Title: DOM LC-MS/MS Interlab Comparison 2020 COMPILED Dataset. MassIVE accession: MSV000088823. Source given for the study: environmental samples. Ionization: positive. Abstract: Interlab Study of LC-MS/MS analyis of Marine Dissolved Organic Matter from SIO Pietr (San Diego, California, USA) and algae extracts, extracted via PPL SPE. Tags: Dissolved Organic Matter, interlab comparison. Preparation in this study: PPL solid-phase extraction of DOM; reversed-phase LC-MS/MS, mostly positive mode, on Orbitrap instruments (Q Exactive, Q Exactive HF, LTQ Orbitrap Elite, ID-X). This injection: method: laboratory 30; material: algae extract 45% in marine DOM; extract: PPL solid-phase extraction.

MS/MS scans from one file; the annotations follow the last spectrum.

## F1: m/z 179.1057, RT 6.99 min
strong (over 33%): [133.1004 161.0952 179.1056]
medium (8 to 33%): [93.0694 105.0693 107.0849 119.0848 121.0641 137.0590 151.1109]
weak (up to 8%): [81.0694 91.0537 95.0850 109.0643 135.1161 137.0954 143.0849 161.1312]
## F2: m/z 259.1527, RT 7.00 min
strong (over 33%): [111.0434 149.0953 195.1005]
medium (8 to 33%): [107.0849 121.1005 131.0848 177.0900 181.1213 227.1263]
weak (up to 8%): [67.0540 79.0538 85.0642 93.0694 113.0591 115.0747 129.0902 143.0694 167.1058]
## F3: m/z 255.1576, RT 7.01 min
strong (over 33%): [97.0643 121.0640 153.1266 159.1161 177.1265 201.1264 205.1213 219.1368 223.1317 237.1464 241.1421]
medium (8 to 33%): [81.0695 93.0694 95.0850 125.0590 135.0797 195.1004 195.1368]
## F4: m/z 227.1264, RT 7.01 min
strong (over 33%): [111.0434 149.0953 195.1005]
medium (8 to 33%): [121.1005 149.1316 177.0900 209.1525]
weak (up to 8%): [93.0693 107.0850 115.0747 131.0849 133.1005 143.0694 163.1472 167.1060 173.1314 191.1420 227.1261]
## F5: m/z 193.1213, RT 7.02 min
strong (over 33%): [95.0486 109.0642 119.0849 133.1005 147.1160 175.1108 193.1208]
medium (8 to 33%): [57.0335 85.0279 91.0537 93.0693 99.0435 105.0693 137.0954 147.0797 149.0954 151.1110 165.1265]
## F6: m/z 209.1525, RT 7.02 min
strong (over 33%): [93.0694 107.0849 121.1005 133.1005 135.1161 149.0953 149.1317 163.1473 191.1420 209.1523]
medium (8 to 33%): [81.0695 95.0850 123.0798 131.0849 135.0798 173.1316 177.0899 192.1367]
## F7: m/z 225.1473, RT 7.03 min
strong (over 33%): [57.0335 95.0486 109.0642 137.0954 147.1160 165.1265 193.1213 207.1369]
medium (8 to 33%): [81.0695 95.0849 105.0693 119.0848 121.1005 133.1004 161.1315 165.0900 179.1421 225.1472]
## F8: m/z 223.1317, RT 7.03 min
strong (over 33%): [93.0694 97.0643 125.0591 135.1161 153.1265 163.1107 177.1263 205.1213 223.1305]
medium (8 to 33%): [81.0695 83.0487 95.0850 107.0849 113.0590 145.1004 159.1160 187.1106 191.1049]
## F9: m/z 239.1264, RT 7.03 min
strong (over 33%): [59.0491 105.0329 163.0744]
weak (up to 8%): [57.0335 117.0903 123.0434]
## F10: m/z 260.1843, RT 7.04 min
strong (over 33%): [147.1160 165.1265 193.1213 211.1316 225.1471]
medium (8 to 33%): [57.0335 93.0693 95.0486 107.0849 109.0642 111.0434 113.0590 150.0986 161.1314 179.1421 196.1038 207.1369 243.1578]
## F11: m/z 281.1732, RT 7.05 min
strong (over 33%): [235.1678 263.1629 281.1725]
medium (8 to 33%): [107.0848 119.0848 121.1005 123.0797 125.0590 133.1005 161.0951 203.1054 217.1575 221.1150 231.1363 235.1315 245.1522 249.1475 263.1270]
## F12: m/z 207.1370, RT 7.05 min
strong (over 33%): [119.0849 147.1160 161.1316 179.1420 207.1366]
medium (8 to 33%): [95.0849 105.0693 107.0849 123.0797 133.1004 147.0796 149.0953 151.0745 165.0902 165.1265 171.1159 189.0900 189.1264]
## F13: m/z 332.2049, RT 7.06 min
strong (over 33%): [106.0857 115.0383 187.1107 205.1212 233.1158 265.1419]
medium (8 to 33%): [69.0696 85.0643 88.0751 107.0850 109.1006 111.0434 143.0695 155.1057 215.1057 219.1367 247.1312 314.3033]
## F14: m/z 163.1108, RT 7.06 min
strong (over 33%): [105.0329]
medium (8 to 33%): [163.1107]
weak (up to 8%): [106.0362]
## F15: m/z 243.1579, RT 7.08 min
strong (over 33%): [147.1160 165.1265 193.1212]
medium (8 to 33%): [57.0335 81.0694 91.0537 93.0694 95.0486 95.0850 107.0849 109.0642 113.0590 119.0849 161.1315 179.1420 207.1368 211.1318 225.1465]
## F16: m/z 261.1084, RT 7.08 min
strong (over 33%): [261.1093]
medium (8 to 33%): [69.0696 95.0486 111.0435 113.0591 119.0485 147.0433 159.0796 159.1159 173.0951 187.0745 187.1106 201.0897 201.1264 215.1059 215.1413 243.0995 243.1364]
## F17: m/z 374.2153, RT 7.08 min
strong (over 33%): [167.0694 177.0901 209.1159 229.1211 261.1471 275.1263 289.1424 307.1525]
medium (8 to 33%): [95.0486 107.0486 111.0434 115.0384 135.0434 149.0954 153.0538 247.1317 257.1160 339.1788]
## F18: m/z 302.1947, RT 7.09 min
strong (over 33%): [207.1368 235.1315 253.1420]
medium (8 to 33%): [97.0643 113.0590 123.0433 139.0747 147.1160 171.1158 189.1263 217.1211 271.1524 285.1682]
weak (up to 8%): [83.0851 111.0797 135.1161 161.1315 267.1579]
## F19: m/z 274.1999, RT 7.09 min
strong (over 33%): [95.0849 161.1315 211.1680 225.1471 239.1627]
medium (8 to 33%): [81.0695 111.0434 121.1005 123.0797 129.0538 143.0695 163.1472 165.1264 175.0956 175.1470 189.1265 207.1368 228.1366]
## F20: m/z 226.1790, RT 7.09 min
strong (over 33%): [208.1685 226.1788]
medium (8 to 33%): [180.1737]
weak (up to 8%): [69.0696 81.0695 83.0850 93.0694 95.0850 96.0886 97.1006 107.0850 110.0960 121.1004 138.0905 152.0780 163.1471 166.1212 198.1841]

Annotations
F1 (179.1057): The ion is C11H15O2+.
Peak formulas, by exact mass: m/z 179.1056 C11H15O2+ (precursor) | m/z 161.0952 C11H13O+ (loss of H2O) | m/z 151.1109 C10H15O+ (loss of CO) | m/z 143.0849 C11H11+ (loss of 2 H2O) | m/z 137.0954 C9H13O+ (loss of C2H2O) | m/z 137.0590 C8H9O2+ (loss of C3H6) | m/z 135.1161 C10H15+ (loss of CO2) | m/z 133.1004 C10H13+ (loss of CH2O2) | m/z 121.0641 C8H9O+ (loss of C3H6O) | m/z 119.0848 C9H11+ (loss of C2H4O2) | m/z 109.0643 C7H9O+ (loss of C4H6O) | m/z 107.0849 C8H11+ (loss of C3H4O2) | m/z 105.0693 C8H9+ (loss of C3H6O2) | m/z 95.0850 C7H11+ (loss of C4H4O2) | m/z 93.0694 C7H9+ (loss of C4H6O2) | m/z 91.0537 C7H7+ (loss of C4H8O2) | m/z 81.0694 C6H9+ (loss of C5H6O2)
F2 (259.1527): Likely formula C13H22O5 ([M+H]+, ion C13H23O5+). Likely class: Fatty Acyls.
Peak formulas, by exact mass: m/z 227.1263 C12H19O4+ (loss of CH4O) | m/z 195.1005 C11H15O3+ (loss of C2H8O2) | m/z 181.1213 C11H17O2+ (loss of C2H6O3) | m/z 177.0900 C11H13O2+ (loss of C2H10O3) | m/z 149.0953 C10H13O+ (loss of C3H10O4) | m/z 143.0694 C7H11O3+ (loss of C6H12O2) | m/z 131.0848 C10H11+ (loss of C3H12O5) | m/z 121.1005 C9H13+ (loss of C4H10O5) | m/z 115.0747 C6H11O2+ (loss of C7H12O3) | m/z 111.0434 C6H7O2+ (loss of C7H16O3) | m/z 107.0849 C8H11+ (loss of C5H12O5) | m/z 85.0642 C5H9O+ (loss of C8H14O4)
Candidates for C13H22O5 [M+H]+, with the chance of each: dimethyl 6-oxoundecanedioate, COC(=O)CCCCC(=O)CCCCC(=O)OC, p=13% | something else, p=87%
F3 (255.1576): The ion is C14H23O4+.
Peak formulas, by exact mass: m/z 241.1421 C13H21O4+ (loss of CH2) | m/z 237.1464 C14H21O3+ (loss of H2O) | m/z 223.1317 C13H19O3+ (loss of CH4O) | m/z 219.1368 C14H19O2+ (loss of 2 H2O) | m/z 205.1213 C13H17O2+ (loss of CH6O2) | m/z 201.1264 C14H17O+ (loss of 3 H2O) | m/z 195.1368 C12H19O2+ (loss of C2H4O2) | m/z 195.1004 C11H15O3+ (loss of C3H8O) | m/z 177.1265 C12H17O+ (loss of C2H6O3) | m/z 159.1161 C12H15+ (loss of C2H8O4) | m/z 153.1266 C10H17O+ (loss of C4H6O3) | m/z 135.0797 C9H11O+ (loss of C5H12O3) | m/z 125.0590 C7H9O2+ (loss of C7H14O2) | m/z 121.0640 C8H9O+ (loss of C6H14O3) | m/z 97.0643 C6H9O+ (loss of C8H14O3) | m/z 95.0850 C7H11+ (loss of C7H12O4) | m/z 93.0694 C7H9+ (loss of C7H14O4) | m/z 81.0695 C6H9+ (loss of C8H14O4)
F4 (227.1264): The ion is C12H19O4+. May be an in-source fragment.
Peak formulas, by exact mass: m/z 227.1261 C12H19O4+ (precursor) | m/z 195.1005 C11H15O3+ (loss of CH4O) | m/z 177.0900 C11H13O2+ (loss of CH6O2) | m/z 167.1060 C10H15O2+ (loss of C2H4O2) | m/z 149.1316 C11H17+ (loss of CH2O4) | m/z 149.0953 C10H13O+ (loss of C2H6O3) | m/z 143.0694 C7H11O3+ (loss of C5H8O) | m/z 133.1005 C10H13+ (loss of C2H6O4) | m/z 131.0849 C10H11+ (loss of C2H8O4) | m/z 121.1005 C9H13+ (loss of C3H6O4) | m/z 115.0747 C6H11O2+ (loss of C6H8O2) | m/z 111.0434 C6H7O2+ (loss of C6H12O2) | m/z 107.0850 C8H11+ (loss of C4H8O4) | m/z 93.0693 C7H9+ (loss of C5H10O4)
F5 (193.1213): The ion is C12H17O2+. May be an in-source fragment of F7.
Peak formulas, by exact mass: m/z 193.1208 C12H17O2+ (precursor) | m/z 175.1108 C12H15O+ (loss of H2O) | m/z 165.1265 C11H17O+ (loss of CO) | m/z 151.1110 C10H15O+ (loss of C2H2O) | m/z 149.0954 C10H13O+ (loss of C2H4O) | m/z 147.1160 C11H15+ (loss of CH2O2) | m/z 147.0797 C10H11O+ (loss of C2H6O) | m/z 137.0954 C9H13O+ (loss of C3H4O) | m/z 133.1005 C10H13+ (loss of C2H4O2) | m/z 119.0849 C9H11+ (loss of C3H6O2) | m/z 109.0642 C7H9O+ (loss of C5H8O) | m/z 105.0693 C8H9+ (loss of C4H8O2) | m/z 99.0435 C5H7O2+ (loss of C7H10) | m/z 95.0486 C6H7O+ (loss of C6H10O) | m/z 93.0693 C7H9+ (loss of C5H8O2) | m/z 91.0537 C7H7+ (loss of C5H10O2) | m/z 85.0279 C4H5O2+ (loss of C8H12) | m/z 57.0335 C3H5O+ (loss of C9H12O)
F6 (209.1525): The ion is C13H21O2+.
Peak formulas, by exact mass: m/z 209.1523 C13H21O2+ (precursor) | m/z 191.1420 C13H19O+ (loss of H2O) | m/z 173.1316 C13H17+ (loss of 2 H2O) | m/z 163.1473 C12H19+ (loss of CH2O2) | m/z 149.1317 C11H17+ (loss of C2H4O2) | m/z 149.0953 C10H13O+ (loss of C3H8O) | m/z 135.1161 C10H15+ (loss of C3H6O2) | m/z 135.0798 C9H11O+ (loss of C4H10O) | m/z 133.1005 C10H13+ (loss of C3H8O2) | m/z 131.0849 C10H11+ (loss of C3H10O2) | m/z 123.0798 C8H11O+ (loss of C5H10O) | m/z 121.1005 C9H13+ (loss of C4H8O2) | m/z 107.0849 C8H11+ (loss of C5H10O2) | m/z 95.0850 C7H11+ (loss of C6H10O2) | m/z 93.0694 C7H9+ (loss of C6H12O2) | m/z 81.0695 C6H9+ (loss of C7H12O2)
F7 (225.1473): The ion is C13H21O3+.
Peak formulas, by exact mass: m/z 225.1472 C13H21O3+ (precursor) | m/z 207.1369 C13H19O2+ (loss of H2O) | m/z 193.1213 C12H17O2+ (loss of CH4O) | m/z 179.1421 C12H19O+ (loss of CH2O2) | m/z 165.1265 C11H17O+ (loss of C2H4O2) | m/z 165.0900 C10H13O2+ (loss of C3H8O) | m/z 161.1315 C12H17+ (loss of CH2O2 + H2O) | m/z 147.1160 C11H15+ (loss of C2H6O3) | m/z 137.0954 C9H13O+ (loss of C4H8O2) | m/z 133.1004 C10H13+ (loss of C3H8O3) | m/z 121.1005 C9H13+ (loss of C4H8O3) | m/z 119.0848 C9H11+ (loss of C4H10O3) | m/z 109.0642 C7H9O+ (loss of C6H12O2) | m/z 105.0693 C8H9+ (loss of C5H12O3) | m/z 95.0849 C7H11+ (loss of C6H10O3) | m/z 95.0486 C6H7O+ (loss of C7H14O2) | m/z 81.0695 C6H9+ (loss of C7H12O3) | m/z 57.0335 C3H5O+ (loss of C10H16O2)
F8 (223.1317): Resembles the [M+H-H2O]+ spectrum of 2-(6-hydroxy-6-methyloctyl)-2H-furan-5-one (CCC(C)(O)CCCCCC1C=CC(=O)O1, m/z 209.1536); the precursor differs by +O -H2. Ion formula C13H19O3+. The link is tentative. Possibly an in-source product of F3.
Peak formulas, by exact mass: m/z 223.1305 C13H19O3+ (precursor) | m/z 205.1213 C13H17O2+ (loss of H2O) | m/z 187.1106 C13H15O+ (loss of 2 H2O) | m/z 177.1263 C12H17O+ (loss of CH2O2) | m/z 163.1107 C11H15O+ (loss of C2H4O2) | m/z 145.1004 C11H13+ (loss of C2H6O3) | m/z 135.1161 C10H15+ (loss of C3H4O3) | m/z 125.0591 C7H9O2+ (loss of C6H10O) | m/z 113.0590 C6H9O2+ (loss of C7H10O) | m/z 107.0849 C8H11+ (loss of C5H8O3) | m/z 97.0643 C6H9O+ (loss of C7H10O2) | m/z 95.0850 C7H11+ (loss of C6H8O3) | m/z 93.0694 C7H9+ (loss of C6H10O3) | m/z 83.0487 C5H7O+ (loss of C8H12O2) | m/z 81.0695 C6H9+ (loss of C7H10O3)
F9 (239.1264): Likely formula C13H18O4 ([M+H]+, ion C13H19O4+).
Peak formulas, by exact mass: m/z 163.0744 C10H11O2+ (loss of C3H8O2) | m/z 117.0903 C6H13O2+ (loss of C7H6O2) | m/z 105.0329 C7H5O+ (loss of C6H14O3) | m/z 59.0491 C3H7O+ (loss of C10H12O3) | m/z 57.0335 C3H5O+ (loss of C10H14O3)
Candidates for C13H18O4 [M+H]+, with the chance of each: 2-[2-(2-methoxyethoxy)ethoxy]-1-phenylethanone, COCCOCCOCC(=O)c1ccccc1, p=14% | 1-(2-hydroxypropoxy)propan-2-yl benzoate, CC(O)COCC(C)OC(=O)c1ccccc1, p=9% | something else, p=77%
F10 (260.1843): The ion is C13H26NO4+.
Peak formulas, by exact mass: m/z 243.1578 C13H23O4+ (loss of NH3) | m/z 225.1471 C13H21O3+ (loss of H2O + NH3) | m/z 211.1316 C12H19O3+ (loss of CH7NO) | m/z 207.1369 C13H19O2+ (loss of 2 H2O + NH3) | m/z 193.1213 C12H17O2+ (loss of CH9NO2) | m/z 179.1421 C12H19O+ (loss of CH7NO3) | m/z 165.1265 C11H17O+ (loss of C2H9NO3) | m/z 161.1314 C12H17+ (loss of CH9NO4) | m/z 147.1160 C11H15+ (loss of C2H11NO4) | m/z 113.0590 C6H9O2+ (loss of C7H17NO2) | m/z 111.0434 C6H7O2+ (loss of C7H19NO2) | m/z 109.0642 C7H9O+ (loss of C6H17NO3) | m/z 107.0849 C8H11+ (loss of C5H15NO4) | m/z 95.0486 C6H7O+ (loss of C7H19NO3) | m/z 93.0693 C7H9+ (loss of C6H17NO4) | m/z 57.0335 C3H5O+
F11 (281.1732): The ion is C16H25O4+.
Peak formulas, by exact mass: m/z 281.1725 C16H25O4+ (precursor) | m/z 263.1629 C16H23O3+ (loss of H2O) | m/z 249.1475 C15H21O3+ (loss of CH4O) | m/z 245.1522 C16H21O2+ (loss of 2 H2O) | m/z 235.1678 C15H23O2+ (loss of CH2O2) | m/z 235.1315 C14H19O3+ (loss of C2H6O) | m/z 231.1363 C15H19O2+ (loss of CH6O2) | m/z 217.1575 C15H21O+ (loss of CH2O2 + H2O) | m/z 203.1054 C13H15O2+ (loss of C3H10O2) | m/z 161.0951 C11H13O+ (loss of C5H12O3) | m/z 133.1005 C10H13+ (loss of C6H12O4) | m/z 125.0590 C7H9O2+ (loss of C9H16O2) | m/z 123.0797 C8H11O+ (loss of C8H14O3) | m/z 121.1005 C9H13+ (loss of C7H12O4) | m/z 119.0848 C9H11+ (loss of C7H14O4) | m/z 107.0848 C8H11+ (loss of C8H14O4)
F12 (207.1370): The ion is C13H19O2+.
Peak formulas, by exact mass: m/z 207.1366 C13H19O2+ (precursor) | m/z 189.1264 C13H17O+ (loss of H2O) | m/z 179.1420 C12H19O+ (loss of CO) | m/z 171.1159 C13H15+ (loss of 2 H2O) | m/z 165.1265 C11H17O+ (loss of C2H2O) | m/z 165.0902 C10H13O2+ (loss of C3H6) | m/z 161.1316 C12H17+ (loss of CH2O2) | m/z 151.0745 C9H11O2+ (loss of C4H8) | m/z 149.0953 C10H13O+ (loss of C3H6O) | m/z 147.1160 C11H15+ (loss of C2H4O2) | m/z 147.0796 C10H11O+ (loss of C3H8O) | m/z 133.1004 C10H13+ (loss of C3H6O2) | m/z 123.0797 C8H11O+ (loss of C5H8O) | m/z 119.0849 C9H11+ (loss of C4H8O2) | m/z 107.0849 C8H11+ (loss of C5H8O2) | m/z 105.0693 C8H9+ (loss of C5H10O2) | m/z 95.0849 C7H11+ (loss of C6H8O2)
F13 (332.2049): The ion is C16H30NO6+.
Peak formulas, by exact mass: m/z 265.1419 C15H21O4+ (loss of CH9NO2) | m/z 247.1312 C15H19O3+ (loss of CH11NO3) | m/z 233.1158 C14H17O3+ (loss of C2H13NO3) | m/z 219.1367 C14H19O2+ (loss of C2H11NO4) | m/z 215.1057 C14H15O2+ (loss of C2H15NO4) | m/z 205.1212 C13H17O2+ (loss of C3H13NO4) | m/z 187.1107 C13H15O+ (loss of C3H15NO5) | m/z 155.1057 C9H15O2+ (loss of C7H15NO4) | m/z 143.0695 C7H11O3+ (loss of C9H19NO3) | m/z 115.0383 C5H7O3+ | m/z 111.0434 C6H7O2+ | m/z 109.1006 C8H13+ | m/z 107.0850 C8H11+ | m/z 85.0643 C5H9O+ | m/z 69.0696 C5H9+
F14 (163.1108): The ion is C11H15O+.
Peak formulas, by exact mass: m/z 163.1107 C11H15O+ (precursor) | m/z 105.0329 C7H5O+ (loss of C4H10)
F15 (243.1579): The ion is C13H23O4+.
Peak formulas, by exact mass: m/z 225.1465 C13H21O3+ (loss of H2O) | m/z 211.1318 C12H19O3+ (loss of CH4O) | m/z 207.1368 C13H19O2+ (loss of 2 H2O) | m/z 193.1212 C12H17O2+ (loss of CH6O2) | m/z 179.1420 C12H19O+ (loss of CH2O2 + H2O) | m/z 165.1265 C11H17O+ (loss of C2H6O3) | m/z 161.1315 C12H17+ (loss of CH6O4) | m/z 147.1160 C11H15+ (loss of C2H8O4) | m/z 119.0849 C9H11+ (loss of C4H12O4) | m/z 113.0590 C6H9O2+ (loss of C7H14O2) | m/z 109.0642 C7H9O+ (loss of C6H14O3) | m/z 107.0849 C8H11+ (loss of C5H12O4) | m/z 95.0850 C7H11+ (loss of C6H12O4) | m/z 95.0486 C6H7O+ (loss of C7H16O3) | m/z 93.0694 C7H9+ (loss of C6H14O4) | m/z 91.0537 C7H7+ (loss of C6H16O4) | m/z 81.0694 C6H9+ (loss of C7H14O4) | m/z 57.0335 C3H5O+ (loss of C10H18O3)
F16 (261.1084): The ion is C13H18NaO4+. This ion alone may not settle the call.
Peak formulas, by exact mass: m/z 261.1093 C13H18NaO4+ (precursor) | m/z 201.0897 C13H13O2+ (loss of H5NaO2) | m/z 187.1106 C13H15O+ (loss of H3NaO3) | m/z 187.0745 C12H11O2+ (loss of CH7NaO2) | m/z 173.0951 C12H13O+ (loss of CH5NaO3) | m/z 159.1159 C12H15+ (loss of CH3NaO4) | m/z 159.0796 C11H11O+ (loss of C2H7NaO3) | m/z 147.0433 C9H7O2+ (loss of C4H11NaO2) | m/z 119.0485 C8H7O+ (loss of C5H11NaO3) | m/z 113.0591 C6H9O2+ (loss of C7H9NaO2) | m/z 111.0435 C6H7O2+ (loss of C7H11NaO2) | m/z 95.0486 C6H7O+ (loss of C7H11NaO3) | m/z 69.0696 C5H9+ (loss of C8H9NaO4)
F17 (374.2153): Likely formula C18H28O7 ([M+NH4]+, ion C18H32NO7+).
Peak formulas, by exact mass: m/z 339.1788 C18H27O6+ (loss of H2O + NH3) | m/z 307.1525 C17H23O5+ (loss of CH9NO2) | m/z 289.1424 C17H21O4+ (loss of CH11NO3) | m/z 275.1263 C16H19O4+ (loss of C2H13NO3) | m/z 261.1471 C16H21O3+ (loss of C2H11NO4) | m/z 257.1160 C16H17O3+ (loss of C2H15NO4) | m/z 247.1317 C15H19O3+ (loss of C3H13NO4) | m/z 229.1211 C15H17O2+ (loss of C3H15NO5) | m/z 209.1159 C12H17O3+ (loss of C6H15NO4) | m/z 177.0901 C11H13O2+ (loss of C7H19NO5) | m/z 167.0694 C9H11O3+ | m/z 153.0538 C8H9O3+ | m/z 149.0954 C10H13O+ | m/z 135.0434 C8H7O2+ | m/z 115.0384 C5H7O3+ | m/z 111.0434 C6H7O2+ | m/z 107.0486 C7H7O+ | m/z 95.0486 C6H7O+
F18 (302.1947): The ion is C15H28NO5+.
Peak formulas, by exact mass: m/z 285.1682 C15H25O5+ (loss of NH3) | m/z 271.1524 C14H23O5+ (loss of CH5N) | m/z 267.1579 C15H23O4+ (loss of H2O + NH3) | m/z 253.1420 C14H21O4+ (loss of CH7NO) | m/z 235.1315 C14H19O3+ (loss of CH9NO2) | m/z 217.1211 C14H17O2+ (loss of CH11NO3) | m/z 207.1368 C13H19O2+ (loss of C2H9NO3) | m/z 189.1263 C13H17O+ (loss of C2H11NO4) | m/z 171.1158 C13H15+ (loss of C2H13NO5) | m/z 161.1315 C12H17+ (loss of C3H11NO5) | m/z 147.1160 C11H15+ (loss of C4H13NO5) | m/z 139.0747 C8H11O2+ (loss of C7H17NO3) | m/z 135.1161 C10H15+ (loss of C5H13NO5) | m/z 123.0433 C7H7O2+ (loss of C8H21NO3) | m/z 113.0590 C6H9O2+ (loss of C9H19NO3) | m/z 111.0797 C7H11O+ (loss of C8H17NO4) | m/z 97.0643 C6H9O+ | m/z 83.0851 C6H11+
F19 (274.1999): The ion is C14H28NO4+.
Peak formulas, by exact mass: m/z 239.1627 C14H23O3+ (loss of H2O + NH3) | m/z 225.1471 C13H21O3+ (loss of CH7NO) | m/z 211.1680 C13H23O2+ (loss of CH5NO2) | m/z 207.1368 C13H19O2+ (loss of CH9NO2) | m/z 189.1265 C13H17O+ (loss of CH11NO3) | m/z 175.1470 C13H19+ (loss of CH9NO4) | m/z 175.0956 C8H15O4+ (loss of C6H13N) | m/z 165.1264 C11H17O+ (loss of C3H11NO3) | m/z 163.1472 C12H19+ (loss of C2H9NO4) | m/z 161.1315 C12H17+ (loss of C2H11NO4) | m/z 143.0695 C7H11O3+ (loss of C7H17NO) | m/z 129.0538 C6H9O3+ (loss of C8H19NO) | m/z 123.0797 C8H11O+ (loss of C6H17NO3) | m/z 121.1005 C9H13+ (loss of C5H15NO4) | m/z 111.0434 C6H7O2+ (loss of C8H21NO2) | m/z 95.0849 C7H11+ (loss of C7H17NO4) | m/z 81.0695 C6H9+ (loss of C8H19NO4)
F20 (226.1790): The ion is C13H24NO2+.
Peak formulas, by exact mass: m/z 226.1788 C13H24NO2+ (precursor) | m/z 208.1685 C13H22NO+ (loss of H2O) | m/z 198.1841 C12H24NO+ (loss of CO) | m/z 180.1737 C12H22N+ (loss of CH2O2) | m/z 166.1212 C10H16NO+ (loss of C3H8O) | m/z 163.1471 C12H19+ (loss of CH5NO2) | m/z 138.0905 C8H12NO+ (loss of C5H12O) | m/z 121.1004 C9H13+ (loss of C4H11NO2) | m/z 110.0960 C7H12N+ (loss of C6H12O2) | m/z 107.0850 C8H11+ (loss of C5H13NO2) | m/z 97.1006 C7H13+ (loss of C6H11NO2) | m/z 95.0850 C7H11+ (loss of C6H13NO2) | m/z 83.0850 C6H11+ (loss of C7H13NO2) | m/z 81.0695 C6H9+ (loss of C7H15NO2) | m/z 69.0696 C5H9+ (loss of C8H15NO2)
